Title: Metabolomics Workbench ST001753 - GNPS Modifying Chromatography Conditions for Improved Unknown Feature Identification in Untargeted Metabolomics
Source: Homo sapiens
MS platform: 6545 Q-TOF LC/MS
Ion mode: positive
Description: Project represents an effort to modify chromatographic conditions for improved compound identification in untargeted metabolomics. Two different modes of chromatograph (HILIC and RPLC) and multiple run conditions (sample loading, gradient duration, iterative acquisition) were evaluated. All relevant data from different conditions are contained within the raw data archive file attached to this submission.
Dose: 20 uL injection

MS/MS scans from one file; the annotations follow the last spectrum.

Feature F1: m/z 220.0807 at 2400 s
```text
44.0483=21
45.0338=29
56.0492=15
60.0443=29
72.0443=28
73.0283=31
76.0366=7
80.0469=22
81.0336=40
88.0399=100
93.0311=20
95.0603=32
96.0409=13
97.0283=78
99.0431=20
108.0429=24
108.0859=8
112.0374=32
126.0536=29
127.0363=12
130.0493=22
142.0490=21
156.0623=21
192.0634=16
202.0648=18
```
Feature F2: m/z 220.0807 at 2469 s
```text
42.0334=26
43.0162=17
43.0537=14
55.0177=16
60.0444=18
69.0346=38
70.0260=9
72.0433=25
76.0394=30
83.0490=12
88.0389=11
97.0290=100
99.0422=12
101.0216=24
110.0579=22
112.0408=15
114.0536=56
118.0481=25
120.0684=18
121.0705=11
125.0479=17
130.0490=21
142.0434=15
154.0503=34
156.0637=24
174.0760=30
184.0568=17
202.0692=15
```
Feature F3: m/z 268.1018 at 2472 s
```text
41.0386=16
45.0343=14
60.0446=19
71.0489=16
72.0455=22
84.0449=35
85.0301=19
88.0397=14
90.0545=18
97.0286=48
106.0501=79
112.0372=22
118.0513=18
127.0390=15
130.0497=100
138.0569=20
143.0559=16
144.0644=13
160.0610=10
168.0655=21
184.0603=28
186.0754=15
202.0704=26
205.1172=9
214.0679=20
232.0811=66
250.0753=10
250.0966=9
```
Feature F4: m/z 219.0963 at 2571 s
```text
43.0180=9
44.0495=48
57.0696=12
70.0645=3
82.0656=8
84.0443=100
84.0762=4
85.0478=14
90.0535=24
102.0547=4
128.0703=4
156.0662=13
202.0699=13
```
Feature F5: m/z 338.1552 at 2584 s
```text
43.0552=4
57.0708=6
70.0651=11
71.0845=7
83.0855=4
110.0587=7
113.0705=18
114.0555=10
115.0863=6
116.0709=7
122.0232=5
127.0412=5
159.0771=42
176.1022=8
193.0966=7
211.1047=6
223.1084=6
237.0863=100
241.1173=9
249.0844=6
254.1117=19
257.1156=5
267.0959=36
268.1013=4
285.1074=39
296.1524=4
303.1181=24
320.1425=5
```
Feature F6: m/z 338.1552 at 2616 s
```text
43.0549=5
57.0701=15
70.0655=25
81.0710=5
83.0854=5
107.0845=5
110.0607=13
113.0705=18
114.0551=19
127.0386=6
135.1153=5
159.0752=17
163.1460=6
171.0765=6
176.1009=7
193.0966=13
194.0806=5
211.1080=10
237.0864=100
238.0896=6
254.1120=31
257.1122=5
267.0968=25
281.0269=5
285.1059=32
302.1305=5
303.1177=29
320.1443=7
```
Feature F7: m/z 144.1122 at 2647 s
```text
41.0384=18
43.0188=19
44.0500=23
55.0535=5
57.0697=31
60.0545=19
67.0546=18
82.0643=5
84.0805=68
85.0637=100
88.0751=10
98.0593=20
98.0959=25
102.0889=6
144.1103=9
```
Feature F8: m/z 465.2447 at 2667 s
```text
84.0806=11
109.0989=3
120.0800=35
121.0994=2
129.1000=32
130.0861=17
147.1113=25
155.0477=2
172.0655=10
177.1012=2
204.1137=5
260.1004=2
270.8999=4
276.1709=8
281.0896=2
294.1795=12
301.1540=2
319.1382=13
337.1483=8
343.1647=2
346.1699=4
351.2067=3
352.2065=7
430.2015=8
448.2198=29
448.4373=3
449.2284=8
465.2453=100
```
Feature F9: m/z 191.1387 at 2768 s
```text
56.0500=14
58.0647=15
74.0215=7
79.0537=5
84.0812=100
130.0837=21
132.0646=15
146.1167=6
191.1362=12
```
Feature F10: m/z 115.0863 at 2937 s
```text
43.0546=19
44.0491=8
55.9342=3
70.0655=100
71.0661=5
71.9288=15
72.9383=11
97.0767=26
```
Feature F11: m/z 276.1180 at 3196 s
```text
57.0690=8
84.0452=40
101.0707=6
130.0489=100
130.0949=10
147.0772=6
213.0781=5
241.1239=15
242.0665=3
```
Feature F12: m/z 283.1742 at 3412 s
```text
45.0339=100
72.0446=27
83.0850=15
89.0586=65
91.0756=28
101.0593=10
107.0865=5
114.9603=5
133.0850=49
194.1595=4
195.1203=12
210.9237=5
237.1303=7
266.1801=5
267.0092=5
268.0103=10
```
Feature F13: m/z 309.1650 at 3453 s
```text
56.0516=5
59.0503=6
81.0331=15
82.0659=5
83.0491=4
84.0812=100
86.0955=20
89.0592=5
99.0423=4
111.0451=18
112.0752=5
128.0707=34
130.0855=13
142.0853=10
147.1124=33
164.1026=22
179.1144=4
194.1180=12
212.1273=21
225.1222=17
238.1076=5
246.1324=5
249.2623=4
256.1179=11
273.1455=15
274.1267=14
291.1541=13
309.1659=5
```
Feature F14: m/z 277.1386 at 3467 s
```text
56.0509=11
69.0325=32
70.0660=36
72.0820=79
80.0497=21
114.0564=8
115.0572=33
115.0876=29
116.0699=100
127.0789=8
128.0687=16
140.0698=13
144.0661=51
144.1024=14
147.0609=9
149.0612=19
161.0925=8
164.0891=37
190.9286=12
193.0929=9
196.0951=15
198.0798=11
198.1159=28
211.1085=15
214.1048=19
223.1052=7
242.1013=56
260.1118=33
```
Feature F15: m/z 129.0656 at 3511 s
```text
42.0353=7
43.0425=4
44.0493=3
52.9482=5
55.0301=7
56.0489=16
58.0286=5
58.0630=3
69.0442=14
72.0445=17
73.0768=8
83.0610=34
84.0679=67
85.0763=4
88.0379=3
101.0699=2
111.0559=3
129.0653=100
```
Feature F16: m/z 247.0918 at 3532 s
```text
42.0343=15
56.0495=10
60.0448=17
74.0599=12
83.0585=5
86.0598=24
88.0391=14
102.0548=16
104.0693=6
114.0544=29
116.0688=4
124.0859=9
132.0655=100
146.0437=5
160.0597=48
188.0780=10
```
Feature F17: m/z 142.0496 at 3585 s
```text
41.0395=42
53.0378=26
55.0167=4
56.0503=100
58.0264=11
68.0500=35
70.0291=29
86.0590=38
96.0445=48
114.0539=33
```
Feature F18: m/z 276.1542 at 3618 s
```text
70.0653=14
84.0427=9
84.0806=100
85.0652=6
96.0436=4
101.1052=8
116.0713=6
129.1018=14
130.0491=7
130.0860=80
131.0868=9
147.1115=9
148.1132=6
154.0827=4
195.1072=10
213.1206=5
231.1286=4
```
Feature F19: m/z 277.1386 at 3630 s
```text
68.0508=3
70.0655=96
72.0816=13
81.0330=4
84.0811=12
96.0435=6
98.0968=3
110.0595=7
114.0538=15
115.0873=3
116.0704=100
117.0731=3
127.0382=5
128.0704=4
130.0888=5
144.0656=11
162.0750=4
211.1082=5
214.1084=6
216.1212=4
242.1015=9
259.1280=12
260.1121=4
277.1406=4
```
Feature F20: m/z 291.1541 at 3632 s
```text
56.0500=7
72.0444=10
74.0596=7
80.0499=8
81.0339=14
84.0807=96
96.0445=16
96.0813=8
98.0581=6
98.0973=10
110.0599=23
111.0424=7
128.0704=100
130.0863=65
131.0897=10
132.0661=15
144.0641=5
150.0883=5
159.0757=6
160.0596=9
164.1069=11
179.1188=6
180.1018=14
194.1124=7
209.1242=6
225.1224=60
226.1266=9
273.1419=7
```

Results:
F1 (220.0807): Composition C8H14NO6+; not identified further. Confidence 0.98.
Ranked candidates for C8H15NO7 [M+H-H2O]+: N-(1-deoxy-fructopyranos-1-yl)glycine betaine, O=C(O)CNCC1(O)OCC(O)C(O)C1O: 0.16 | N-(1-Deoxy-1-fructosyl)glycine, O=C(O)CNCC1(O)OC(CO)C(O)C1O: 0.06 | Fructosyl-glycine, O=C(O)CNCC(=O)C(O)C(O)C(O)CO: 0.04 | other: 0.74
Assigned peaks: m/z 45.0338 C2H5O+ (loss of C6H9NO5) | m/z 56.0492 C3H6N+ (loss of C5H8O6) | m/z 60.0443 C2H6NO+ (loss of C6H8O5) | m/z 72.0443 C3H6NO+ (loss of C5H8O5) | m/z 73.0283 C3H5O2+ (loss of C5H9NO4) | m/z 81.0336 C5H5O+ (loss of C3H9NO5) | m/z 88.0399 C3H6NO2+ (loss of C5H8O4) | m/z 97.0283 C5H5O2+ (loss of C3H9NO4) | m/z 99.0431 C5H7O2+ (loss of C3H7NO4) | m/z 130.0493 C5H8NO3+ (loss of C3H6O3) | m/z 142.0490 C6H8NO3+ (loss of C2H6O3)
F2 (220.0807): Composition C8H14NO6+; not identified further. Confidence 0.99.
Ranked candidates for C8H15NO7 [M+H-H2O]+: O=CC(NCC(=O)O)C(O)C(O)C(O)CO: 0.16 | O=C(O)CNC1C(O)OC(CO)C(O)C1O: 0.09 | NCC(=O)OC(C=O)C(O)C(O)C(O)CO: 0.04 | other: 0.71
Assigned peaks: m/z 42.0334 C2H4N+ (loss of C6H10O6) | m/z 43.0537 C3H7+ (loss of C5H7NO6) | m/z 55.0177 C3H3O+ (loss of C5H11NO5) | m/z 60.0444 C2H6NO+ (loss of C6H8O5) | m/z 72.0433 C3H6NO+ (loss of C5H8O5) | m/z 76.0394 C2H6NO2+ (loss of C6H8O4) | m/z 83.0490 C5H7O+ (loss of C3H7NO5) | m/z 88.0389 C3H6NO2+ (loss of C5H8O4) | m/z 97.0290 C5H5O2+ (loss of C3H9NO4) | m/z 125.0479 C6H7NO2+• | m/z 130.0490 C5H8NO3+ (loss of C3H6O3) | m/z 154.0503 C7H8NO3+ (loss of CH6O3) | m/z 174.0760 C7H12NO4+ (loss of CH2O2)
F3 (268.1018): C9H18NO8+; most likely C9H17NO8 as [M+H]+. No structure assigned.
Ranked candidates for C9H17NO8 [M+H]+: N-(1-Deoxy-1-fructosyl)serine, O=C(O)C(CO)NCC1(O)OC(CO)C(O)C1O: 0.11 | other: 0.89
Assigned peaks: m/z 41.0386 C3H5+ | m/z 45.0343 C2H5O+ | m/z 60.0446 C2H6NO+ | m/z 71.0489 C4H7O+ (loss of C5H11NO7) | m/z 84.0449 C4H6NO+ (loss of C5H12O7) | m/z 88.0397 C3H6NO2+ (loss of C6H12O6) | m/z 90.0545 C3H8NO2+ (loss of C6H10O6) | m/z 97.0286 C5H5O2+ (loss of C4H13NO6) | m/z 106.0501 C3H8NO3+ (loss of C6H10O5) | m/z 127.0390 C6H7O3+ (loss of C3H11NO5) | m/z 130.0497 C5H8NO3+ (loss of C4H10O5) | m/z 144.0644 C6H10NO3+ (loss of C3H8O5) | m/z 160.0610 C6H10NO4+ (loss of C3H8O4) | m/z 168.0655 C8H10NO3+ (loss of CH8O5) | m/z 184.0603 C8H10NO4+ (loss of CH8O4) | m/z 186.0754 C8H12NO4+ (loss of CH6O4) | m/z 202.0704 C8H12NO5+ (loss of CH6O3) | m/z 232.0811 C9H14NO6+ (loss of 2 H2O)
F4 (219.0963): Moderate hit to Gamma-Glutamylalanine, CC(NC(=O)CCC(N)C(=O)O)C(=O)O; C8H14N2O5 as [M+H]+. The formula is firmer than the structure.
Assigned peaks: m/z 44.0495 C2H6N+ (loss of C6H9NO5) | m/z 82.0656 C5H8N+ (loss of C3H7NO5) | m/z 84.0443 C4H6NO+ (loss of C4H9NO4) | m/z 102.0547 C4H8NO2+ (loss of C4H7NO3) | m/z 128.0703 C6H10NO2+ (loss of C2H5NO3) | m/z 156.0662 C7H10NO3+ (loss of CH5NO2) | m/z 202.0699 C8H12NO5+ (loss of NH3)
F5 (338.1552): C12H24N3O8+; most likely C12H23N3O8 as [M+H]+. No structure assigned.
Ranked candidates for C12H23N3O8 [M+H]+: NC(=O)NCCCC(NCC(=O)C(O)C(O)C(O)CO)C(=O)O (in silico): 0.12 | NC(=O)NCCCC(NCC1(O)OC(CO)C(O)C1O)C(=O)O (in silico): 0.03 | other: 0.85
Assigned peaks: m/z 43.0552 C3H7+ | m/z 57.0708 C4H9+ | m/z 70.0651 C4H8N+ | m/z 71.0845 C5H11+ | m/z 113.0705 C5H9N2O+ | m/z 114.0555 C5H8NO2+ | m/z 115.0863 C5H11N2O+ | m/z 116.0709 C5H10NO2+ | m/z 122.0232 C6H4NO2+ | m/z 159.0771 C6H11N2O3+ (loss of C6H13NO5) | m/z 176.1022 C6H14N3O3+ (loss of C6H10O5) | m/z 193.0966 C10H13N2O2+ (loss of C2H11NO6) | m/z 223.1084 C11H15N2O3+ (loss of CH9NO5) | m/z 237.0863 C11H13N2O4+ (loss of CH11NO4) | m/z 241.1173 C11H17N2O4+ (loss of CH7NO4) | m/z 267.0959 C12H15N2O5+ (loss of H9NO3) | m/z 285.1074 C12H17N2O6+ (loss of 2 H2O + NH3) | m/z 303.1181 C12H19N2O7+ (loss of H2O + NH3)
F6 (338.1552): C12H24N3O8+; most likely C12H23N3O8 as [M+H]+. No structure assigned.
Ranked candidates for C12H23N3O8 [M+H]+: NC(=O)NCCCC(NCC(=O)C(O)C(O)C(O)CO)C(=O)O (in silico): 0.12 | NC(=O)NCCCC(NCC1(O)OC(CO)C(O)C1O)C(=O)O (in silico): 0.03 | other: 0.85
Assigned peaks: m/z 43.0549 C3H7+ | m/z 57.0701 C4H9+ | m/z 70.0655 C4H8N+ | m/z 83.0854 C6H11+ | m/z 107.0845 C8H11+ | m/z 110.0607 C6H8NO+ | m/z 113.0705 C5H9N2O+ | m/z 114.0551 C5H8NO2+ | m/z 127.0386 C6H7O3+ | m/z 171.0765 C7H11N2O3+ (loss of C5H13NO5) | m/z 193.0966 C10H13N2O2+ (loss of C2H11NO6) | m/z 194.0806 C10H12NO3+ (loss of C2H12N2O5) | m/z 211.1080 C10H15N2O3+ (loss of C2H9NO5) | m/z 237.0864 C11H13N2O4+ (loss of CH11NO4) | m/z 254.1120 C11H16N3O4+ (loss of CH8O4) | m/z 257.1122 C11H17N2O5+ (loss of CH7NO3) | m/z 267.0968 C12H15N2O5+ (loss of H9NO3) | m/z 303.1177 C12H19N2O7+ (loss of H2O + NH3) | m/z 320.1443 C12H22N3O7+ (loss of H2O)
F7 (144.1122): C6H14N3O+; most likely C6H13N3O as [M+H]+. No structure assigned.
Assigned peaks: m/z 41.0384 C3H5+ (loss of C3H9N3O) | m/z 43.0188 C2H3O+ (loss of C4H11N3) | m/z 44.0500 C2H6N+ (loss of C4H8N2O) | m/z 55.0535 C4H7+ (loss of C2H7N3O) | m/z 57.0697 C4H9+ (loss of C2H5N3O) | m/z 67.0546 C5H7+ (loss of CH7N3O) | m/z 82.0643 C5H8N+ (loss of CH6N2O) | m/z 84.0805 C5H10N+ (loss of CH4N2O) | m/z 88.0751 C4H10NO+ (loss of C2H4N2) | m/z 98.0593 C5H8NO+ (loss of CH6N2)
F8 (465.2447): C21H33N6O6+; most likely C21H32N6O6 as [M+H]+. No structure assigned. Confidence 0.94.
Ranked candidates for C21H32N6O6 [M+H]+: NCCCCC(NC(=O)C(Cc1ccccc1)NC(=O)CNC(=O)C(N)CC(N)=O)C(=O)O (in silico): 0.21 | other: 0.79
Assigned peaks: m/z 84.0806 C5H10N+ | m/z 120.0800 C8H10N+ | m/z 130.0861 C6H12NO2+ | m/z 177.1012 C10H13N2O+ | m/z 204.1137 C11H14N3O+ | m/z 276.1709 C15H22N3O2+ (loss of C6H11N3O4) | m/z 301.1540 C17H21N2O3+ (loss of C4H12N4O3) | m/z 319.1382 C15H19N4O4+ (loss of C6H14N2O2) | m/z 337.1483 C15H21N4O5+ (loss of C6H12N2O) | m/z 343.1647 C19H23N2O4+ (loss of C2H10N4O2) | m/z 346.1699 C13H24N5O6+ (loss of C8H9N) | m/z 448.2198 C21H30N5O6+ (loss of NH3) | m/z 449.2284 C21H31N5O6+• | m/z 465.2453 precursor
F9 (191.1387): C8H19N2O3+; most likely C8H18N2O3 as [M+H]+. No structure assigned. Likely class: Carboxylic acids and derivatives.
Ranked candidates for C8H18N2O3 [M+H]+: 2-amino-6-(2-hydroxyethylamino)hexanoic acid, NC(CCCCNCCO)C(=O)O: 0.22 | C[N+](C)([O-])CCCCC(N)C(=O)O (in silico): 0.03 | other: 0.75
Assigned peaks: m/z 56.0500 C3H6N+ (loss of C5H13NO3) | m/z 58.0647 C3H8N+ (loss of C5H11NO3) | m/z 79.0537 C6H7+ (loss of C2H12N2O3) | m/z 84.0812 C5H10N+ (loss of C3H9NO3) | m/z 132.0646 C5H10NO3+ (loss of C3H9N) | m/z 146.1167 C7H16NO2+ (loss of CH3NO)
F10 (115.0863): Composition C5H11N2O+; not identified further.
Ranked candidates: 3-aminopiperidin-2-one, NC1CCCNC1=O as [M+H]+: 0.14 | Ornithine, NCCCC(N)C(=O)O as [M+H-H2O]+: 0.14 | prolinamide, NC(=O)C1CCCN1 as [M+H]+: 0.04 | other: 0.68
Assigned peaks: m/z 43.0546 C3H7+ (loss of C2H4N2O) | m/z 44.0491 C2H6N+ (loss of C3H5NO) | m/z 70.0655 C4H8N+ (loss of CH3NO) | m/z 97.0767 C5H9N2+ (loss of H2O)
F11 (276.1180): Composition C10H18N3O6+; not identified further. Confidence 1.00.
Assigned peaks: m/z 57.0690 C4H9+ | m/z 84.0452 C4H6NO+ (loss of C6H12N2O5) | m/z 101.0707 C4H9N2O+ (loss of C6H9NO5) | m/z 130.0489 C5H8NO3+ (loss of C5H10N2O3) | m/z 147.0772 C5H11N2O3+ (loss of C5H7NO3)
F12 (283.1742): C12H27O7+; most likely C12H26O7 as [M+H]+. No structure assigned. Confidence 0.92.
Ranked candidates for C12H26O7 [M+H]+: Hexaethylene glycol, OCCOCCOCCOCCOCCOCCO: 0.39 | other: 0.61
Assigned peaks: m/z 45.0339 C2H5O+ | m/z 83.0850 C6H11+ | m/z 91.0756 C4H11O2+ (loss of C8H16O5) | m/z 101.0593 C5H9O2+ (loss of C7H18O5) | m/z 133.0850 C6H13O3+ (loss of C6H14O4)
F13 (309.1650): C12H25N2O7+; most likely C12H24N2O7 as [M+H]+. No structure assigned. Confidence 0.94.
Ranked candidates for C12H24N2O7 [M+H]+: fructosyl-lysine, NC(CCCCNCC(=O)C(O)C(O)C(O)CO)C(=O)O: 0.24 | NC(CCCCNC(C=O)C(O)C(O)C(O)CO)C(=O)O: 0.09 | NC(CCCCNC1OC(CO)C(O)C(O)C1O)C(=O)O: 0.07 | NC(CCCCNC1(CO)OC(CO)C(O)C1O)C(=O)O: 0.03 | Glucoselysine, NC(CCCCNC1C(O)OC(CO)C(O)C1O)C(=O)O: 0.03 | other: 0.54
Assigned peaks: m/z 81.0331 C5H5O+ | m/z 82.0659 C5H8N+ | m/z 84.0812 C5H10N+ | m/z 86.0955 C5H12N+ | m/z 89.0592 C4H9O2+ | m/z 112.0752 C6H10NO+ (loss of C6H15NO6) | m/z 128.0707 C6H10NO2+ (loss of C6H15NO5) | m/z 130.0855 C6H12NO2+ (loss of C6H13NO5) | m/z 142.0853 C7H12NO2+ (loss of C5H13NO5) | m/z 147.1124 C6H15N2O2+ (loss of C6H10O5) | m/z 194.1180 C11H16NO2+ (loss of CH9NO5) | m/z 212.1273 C11H18NO3+ (loss of CH7NO4) | m/z 225.1222 C11H17N2O3+ (loss of CH8O4) | m/z 238.1076 C12H16NO4+ (loss of H9NO3) | m/z 246.1324 C11H20NO5+ (loss of CH5NO2) | m/z 256.1179 C12H18NO5+ (loss of 2 H2O + NH3) | m/z 273.1455 C12H21N2O5+ (loss of 2 H2O) | m/z 274.1267 C12H20NO6+ (loss of H2O + NH3) | m/z 291.1541 C12H23N2O6+ (loss of H2O) | m/z 309.1659 precursor
F14 (277.1386): Composition C11H21N2O6+; not identified further. Confidence 0.96.
Assigned peaks: m/z 69.0325 C4H5O+ | m/z 70.0660 C4H8N+ | m/z 80.0497 C5H6N+ (loss of C6H15NO6) | m/z 116.0699 C5H10NO2+ (loss of C6H11NO4) | m/z 140.0698 C7H10NO2+ (loss of C4H11NO4) | m/z 144.0661 C6H10NO3+ (loss of C5H11NO3) | m/z 144.1024 C7H14NO2+ (loss of C4H7NO4) | m/z 161.0925 C6H13N2O3+ (loss of C5H8O3) | m/z 211.1085 C10H15N2O3+ (loss of CH6O3) | m/z 242.1013 C11H16NO5+ (loss of H2O + NH3) | m/z 260.1118 C11H18NO6+ (loss of NH3)
F15 (129.0656): Level 3: related to the [M+H]+ ion of 1-Imidazoleacetic acid, O=C(O)Cn1ccnc1, with +H2 (+2.0157 Da). That gives C5H8N2O2 ([M+H]+). Likely change: two more hydrogens (a reduced form). Treat the relationship as a lead only.
Assigned peaks: m/z 44.0493 C2H6N+ (loss of C3H3NO2) | m/z 56.0489 C3H6N+ (loss of C2H3NO2) | m/z 69.0442 C3H5N2+ (loss of C2H4O2) | m/z 83.0610 C4H7N2+ (loss of CH2O2) | m/z 85.0763 C4H9N2+ (loss of CO2) | m/z 111.0559 C5H7N2O+ (loss of H2O) | m/z 129.0653 precursor
F16 (247.0918): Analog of EDTA (O=C(O)CN(CCN(CC(=O)O)CC(=O)O)CC(=O)O); mass difference -46.0055, -CH2O2. That gives C9H14N2O6 ([M+H]+). Treat the relationship as a lead only.
Assigned peaks: m/z 42.0343 C2H4N+ | m/z 56.0495 C3H6N+ (loss of C6H9NO6) | m/z 60.0448 C2H6NO+ (loss of C7H9NO5) | m/z 74.0599 C3H8NO+ (loss of C6H7NO5) | m/z 86.0598 C4H8NO+ (loss of C5H7NO5) | m/z 88.0391 C3H6NO2+ (loss of C6H9NO4) | m/z 102.0548 C4H8NO2+ (loss of C5H7NO4) | m/z 114.0544 C5H8NO2+ (loss of C4H7NO4) | m/z 132.0655 C5H10NO3+ (loss of C4H5NO3) | m/z 160.0597 C6H10NO4+ (loss of C3H5NO2)
F17 (142.0496): C6H8NO3+; most likely C6H7NO3 as [M+H]+. No structure assigned.
Assigned peaks: m/z 41.0395 C3H5+ (loss of C3H3NO3) | m/z 53.0378 C4H5+ (loss of C2H3NO3) | m/z 56.0503 C3H6N+ (loss of C3H2O3) | m/z 68.0500 C4H6N+ (loss of C2H2O3) | m/z 70.0291 C3H4NO+ (loss of C3H4O2) | m/z 86.0590 C4H8NO+ (loss of C2O2) | m/z 96.0445 C5H6NO+ (loss of CH2O2) | m/z 114.0539 C5H8NO2+ (loss of CO)
F18 (276.1542): C11H21N3O5, [M+H]+: N(CCCCC(N)C(=O)O)C(=O)CCC(N)C(=O)O or an isomer (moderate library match).
Assigned peaks: m/z 70.0653 C4H8N+ | m/z 84.0806 C5H10N+ (loss of C6H12N2O5) | m/z 129.1018 C6H13N2O+ (loss of C5H9NO4) | m/z 130.0491 C5H8NO3+ (loss of C6H14N2O2) | m/z 130.0860 C6H12NO2+ (loss of C5H10N2O3)
F19 (277.1386): Composition C11H21N2O6+; not identified further. Confidence 1.00.
Ranked candidates for C11H22N2O7 [M+H-H2O]+: NC(CCCNCC(=O)C(O)C(O)C(O)CO)C(=O)O (in silico): 0.13 | NC(CCCNCC1(O)OCC(O)C(O)C1O)C(=O)O: 0.09 | NC(CCCNCC1(O)OC(CO)C(O)C1O)C(=O)O (in silico): 0.04 | NCCCC(NCC(=O)C(O)C(O)C(O)CO)C(=O)O: 0.04 | other: 0.70
Assigned peaks: m/z 70.0655 C4H8N+ | m/z 72.0816 C4H10N+ | m/z 84.0811 C5H10N+ (loss of C6H11NO6) | m/z 96.0435 C5H6NO+ (loss of C6H15NO5) | m/z 110.0595 C6H8NO+ (loss of C5H13NO5) | m/z 116.0704 C5H10NO2+ (loss of C6H11NO4) | m/z 127.0382 C6H7O3+ (loss of C5H14N2O3) | m/z 144.0656 C6H10NO3+ (loss of C5H11NO3) | m/z 162.0750 C6H12NO4+ (loss of C5H9NO2) | m/z 211.1082 C10H15N2O3+ (loss of CH6O3) | m/z 214.1084 C10H16NO4+ (loss of CH5NO2) | m/z 242.1015 C11H16NO5+ (loss of H2O + NH3) | m/z 259.1280 C11H19N2O5+ (loss of H2O) | m/z 260.1121 C11H18NO6+ (loss of NH3) | m/z 277.1406 precursor
F20 (291.1541): Composition C12H23N2O6+; not identified further. Confidence 1.00.
Assigned peaks: m/z 56.0500 C3H6N+ | m/z 72.0444 C3H6NO+ | m/z 74.0596 C3H8NO+ | m/z 80.0499 C5H6N+ | m/z 81.0339 C5H5O+ | m/z 84.0807 C5H10N+ | m/z 96.0445 C5H6NO+ (loss of C7H17NO5) | m/z 96.0813 C6H10N+ (loss of C6H13NO6) | m/z 98.0973 C6H12N+ (loss of C6H11NO6) | m/z 110.0599 C6H8NO+ (loss of C6H15NO5) | m/z 128.0704 C6H10NO2+ (loss of C6H13NO4) | m/z 130.0863 C6H12NO2+ (loss of C6H11NO4) | m/z 132.0661 C5H10NO3+ (loss of C7H13NO3) | m/z 159.0757 C6H11N2O3+ (loss of C6H12O3) | m/z 160.0596 C6H10NO4+ (loss of C6H13NO2) | m/z 164.1069 C10H14NO+ (loss of C2H9NO5) | m/z 179.1188 C10H15N2O+ (loss of C2H8O5) | m/z 180.1018 C10H14NO2+ (loss of C2H9NO4) | m/z 225.1224 C11H17N2O3+ (loss of CH6O3)
